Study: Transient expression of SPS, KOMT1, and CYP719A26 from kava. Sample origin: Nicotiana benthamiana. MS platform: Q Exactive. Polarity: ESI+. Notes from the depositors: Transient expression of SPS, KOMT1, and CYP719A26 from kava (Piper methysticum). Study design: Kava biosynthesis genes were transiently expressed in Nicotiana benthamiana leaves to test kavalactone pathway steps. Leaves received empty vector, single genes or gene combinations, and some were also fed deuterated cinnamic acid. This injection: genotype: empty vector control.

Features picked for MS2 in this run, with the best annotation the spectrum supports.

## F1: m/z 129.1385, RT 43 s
**>25%** 129.138 [precursor], 112.112 [C7H14N+ (loss of NH3)], 84.081 [C5H10N+ (loss of C2H7N)], 72.081 [C4H10N+ (loss of C3H7N)]
**<25%** 84.044, 58.065 [C3H8N+ (loss of C4H9N)]
What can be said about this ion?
Composition C7H17N2+; not identified further.

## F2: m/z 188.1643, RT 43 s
**>25%** 188.163 [precursor], 142.159 [C9H20N+ (loss of CH2O2)], 86.096 [C5H12N+], 84.081 [C5H10N+]
**<25%** 170.117, 165.006, 158.985, 158.923, 147.024, 142.123 [C8H16NO+ (loss of C2H6O)], 94.876, 84.959, 72.081 [C4H10N+], 59.987
Annotation?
Likely formula C10H21NO2 ([M+H]+, ion C10H22NO2+). Likely class: Carboxylic acids and derivatives.

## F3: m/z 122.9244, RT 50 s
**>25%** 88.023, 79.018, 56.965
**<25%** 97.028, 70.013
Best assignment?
Unassigned.

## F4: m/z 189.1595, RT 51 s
**>25%** 189.160 [precursor], 130.086 [C6H12NO2+ (loss of C3H9N)], 84.081 [C5H10N+], 60.081 [C3H10N+]
**<25%** 144.138 [C8H18NO+ (loss of CH3NO)]
Which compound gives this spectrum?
Composition C9H21N2O2+; not identified further. Likely class: Carboxylic acids and derivatives.

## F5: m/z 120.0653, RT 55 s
**>25%** 74.060 [C3H8NO+ (loss of CH2O2)], 56.050 [C3H6N+ (loss of CH2O2 + H2O)]
**<25%** 120.065 [precursor], 102.055 [C4H8NO2+ (loss of H2O)], 84.044 [C4H6NO+ (loss of 2 H2O)]
Best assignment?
Likely formula C4H9NO3 ([M+H]+, ion C4H10NO3+).
Ranked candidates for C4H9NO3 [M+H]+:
0.16 threonine, CC(O)C(N)C(=O)O
0.84 not listed

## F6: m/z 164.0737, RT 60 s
**>25%** 133.084, 131.068, 102.055 [C4H8NO2+ (loss of C2H6S)], 56.050 [C3H6N+]
**<25%** 164.073 [precursor], 133.032 [C5H9O2S+ (loss of CH5N)], 132.081, 121.084, 118.068 [C5H12NS+ (loss of CH2O2)], 118.060, 116.070 [C5H10NO2+ (loss of CH4S)], 107.068, 106.065, 84.081 [C5H10N+ (loss of CH4O2S)], 84.044 [C4H6NO+ (loss of C2H8OS)], 74.060 [C3H8NO+ (loss of C3H6OS)], 74.024 [C2H4NO2+ (loss of C4H10S)], 70.065 [C4H8N+ (loss of C2H6O2S)]
Identity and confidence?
Composition C6H14NO2S+; not identified further. Likely class: Carboxylic acids and derivatives.

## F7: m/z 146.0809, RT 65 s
**>25%** 146.081 [precursor], 128.070 [C6H10NO2+ (loss of H2O)], 111.044 [C6H7O2+ (loss of H2O + NH3)], 110.060 [C6H8NO+ (loss of 2 H2O)], 100.076 [C5H10NO+ (loss of CH2O2)], 81.033 [C5H5O+ (loss of CH7NO2)], 72.081 [C4H10N+ (loss of C2H2O3)]
**<25%** 129.054 [C6H9O3+ (loss of NH3)], 112.112, 100.112, 98.060 [C5H8NO+ (loss of CH4O2)], 86.060 [C4H8NO+ (loss of C2H4O2)], 83.049 [C5H7O+ (loss of CH5NO2)], 82.065 [C5H8N+ (loss of CH2O2 + H2O)], 80.049 [C5H6N+ (loss of CH6O3)], 72.044 [C3H6NO+ (loss of C3H6O2)], 57.034 [C3H5O+ (loss of C3H7NO2)], 55.054 [C4H7+ (loss of C2H5NO3)]
What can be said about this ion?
Likely formula C6H11NO3 ([M+H]+, ion C6H12NO3+).

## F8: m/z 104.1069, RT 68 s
**>25%** 104.107 [precursor]
**<25%** 87.044, 86.060, 69.033, 60.081 [C3H10N+ protonated trimethylamine], 58.065 [C3H8N+ dimethyliminium]
Best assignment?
Choline, C[N+](C)(C)CCO; C5H14NO, [M]+. No standard was run. Likely class: Organonitrogen compounds.
Ranked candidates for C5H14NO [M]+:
0.95 Choline, C[N+](C)(C)CCO
0.05 not listed

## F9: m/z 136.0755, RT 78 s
**>25%** 136.076 [precursor], 119.049 [C8H7O+ (loss of NH3)], 91.054 [C7H7+ (loss of CH3NO)]
Best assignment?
Composition C8H10NO+; not identified further. Possibly formed in the source.

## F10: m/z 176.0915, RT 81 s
**>25%** 134.081 [C5H12NO3+ (loss of C2H2O)], 130.086 [C6H12NO2+ (loss of CH2O2)], 88.076 [C4H10NO+ (loss of C3H4O3)], 71.049 [C4H7O+], 70.065 [C4H8N+]
**<25%** 176.092 [precursor], 158.002, 130.050 [C5H8NO3+ (loss of C2H6O)], 125.002, 117.055 [C5H9O3+ (loss of C2H5NO)], 106.992
What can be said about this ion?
Likely formula C7H13NO4 ([M+H]+, ion C7H14NO4+).
Ranked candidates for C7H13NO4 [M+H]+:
0.11 5-acetamido-2-hydroxypentanoic acid, CC(=O)NCCCC(O)C(=O)O
0.07 2-acetamido-5-hydroxypentanoic acid, CC(=O)NC(CCCO)C(=O)O (in silico)
0.82 not listed

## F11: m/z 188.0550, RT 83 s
**>25%** 170.045 [C7H8NO4+ (loss of H2O)], 142.050 [C6H8NO3+ (loss of CH2O2)]
**<25%** 142.159, 114.055 [C5H8NO2+ (loss of C2H2O3)], 102.055 [C4H8NO2+ (loss of C3H2O3)], 56.050 [C3H6N+]
Annotation?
Composition C7H10NO5+; not identified further. Likely class: Carboxylic acids and derivatives.
Ranked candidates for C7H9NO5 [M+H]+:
0.25 Macpca, O=C(O)CC(=O)NC1(C(=O)O)CC1
0.75 not listed

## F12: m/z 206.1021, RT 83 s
**>25%** 188.092 [C8H14NO4+ (loss of H2O)], 170.081 [C8H12NO3+ (loss of 2 H2O)], 90.055 [C3H8NO2+]
**<25%** 206.102 [precursor], 160.096 [C7H14NO3+ (loss of CH2O2)], 146.081 [C6H12NO3+ (loss of C2H4O2)], 128.070 [C6H10NO2+ (loss of C2H6O3)], 116.034 [C4H6NO3+ (loss of C4H10O2)], 110.060 [C6H8NO+ (loss of C2H8O4)], 100.039 [C4H6NO2+], 99.044 [C5H7O2+], 98.024 [C4H4NO2+], 89.060 [C4H9O2+], 73.028 [C3H5O2+], 72.044 [C3H6NO+], 71.049 [C4H7O+]
What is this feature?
Likely formula C8H15NO5 ([M+H]+, ion C8H16NO5+). Likely class: Carboxylic acids and derivatives.
Ranked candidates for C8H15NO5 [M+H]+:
0.12 3-[(2,3-dihydroxy-3-methylbutanoyl)amino]propanoic acid, CC(C)(O)C(O)C(=O)NCCC(=O)O
0.05 3-[(2,4-dihydroxy-3-methylbutanoyl)amino]propanoic acid, CC(CO)C(O)C(=O)NCCC(=O)O
0.83 not listed
